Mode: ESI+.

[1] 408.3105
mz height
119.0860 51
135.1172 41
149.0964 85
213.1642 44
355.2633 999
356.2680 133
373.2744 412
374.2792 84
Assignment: The ion is C24H42NO4+. Likely class: Steroids and steroid derivatives. Eluted at 5.5 min.
Ranked candidates for C24H38O4 [M+NH4]+: Apocholic acid, CC(CCC(=O)O)C1CCC2=C3CCC4CC(O)CCC4(C)C3CC(O)C21C 0.37 | 7alpha-hydroxy-3-oxo-5beta-cholan-24-oate, CC(CCC(=O)O)C1CCC2C3C(O)CC4CC(=O)CCC4(C)C3CCC12C 0.07 | none of these 0.56
Annotated peaks: m/z 119.0860 C9H11+ | m/z 135.1172 C10H15+ | m/z 149.0964 C10H13O+ | m/z 213.1642 C16H21+ | m/z 355.2633 C24H35O2+ (2 H2O + NH3 lost) | m/z 373.2744 C24H37O3+ (H2O + NH3 lost)

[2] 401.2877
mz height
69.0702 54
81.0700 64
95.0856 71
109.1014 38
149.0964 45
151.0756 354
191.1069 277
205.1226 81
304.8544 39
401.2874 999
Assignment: Likely formula C20H42O6 ([M+Na]+, ion C20H42NaO6+). Likely class: Organooxygen compounds. Another ion of the same compound would help confirm this. Eluted at 6.3 min.
Annotated peaks: m/z 69.0702 C5H9+ | m/z 81.0700 C6H9+ | m/z 95.0856 C7H11+ | m/z 109.1014 C8H13+ | m/z 149.0964 C10H13O+ | m/z 151.0756 C9H11O2+ | m/z 401.2874 precursor

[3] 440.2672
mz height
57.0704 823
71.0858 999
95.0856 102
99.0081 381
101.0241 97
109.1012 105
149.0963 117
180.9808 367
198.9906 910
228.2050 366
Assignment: [M+NH4]+ of C20H38O7S. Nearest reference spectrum Docusate, CCCCC(CC)COC(=O)CC(C(=O)OCC(CC)CCCC)S(=O)(=O)O; the fit is partial, so an isomer is as likely. Compound class: Lipids and lipid-like molecules > Fatty Acyls. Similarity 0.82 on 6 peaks. Eluted at 6.8 min.
Annotated peaks: m/z 57.0704 C4H9+ | m/z 71.0858 C5H11+ | m/z 99.0081 C4H3O3+ | m/z 101.0241 C4H5O3+ | m/z 180.9808 C4H5O6S+ | m/z 198.9906 C4H7O7S+

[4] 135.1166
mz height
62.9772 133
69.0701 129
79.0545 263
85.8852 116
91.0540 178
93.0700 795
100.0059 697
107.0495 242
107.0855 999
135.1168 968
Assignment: The ion is C10H15+. Eluted at 7.5 min.
Annotated peaks: m/z 69.0701 C5H9+ (C5H6 lost) | m/z 79.0545 C6H7+ (C4H8 lost) | m/z 91.0540 C7H7+ (C3H8 lost) | m/z 93.0700 C7H9+ (C3H6 lost) | m/z 107.0855 C8H11+ (C2H4 lost) | m/z 135.1168 precursor

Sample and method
Source: Rattus norvegicus
MS platform: Q Exactive
Preparation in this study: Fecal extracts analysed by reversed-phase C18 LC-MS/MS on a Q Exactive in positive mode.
Setting: normal light-dark cycle
Treatment: control diet
Material: feces
Title: ONR Primary - Rat - fecal
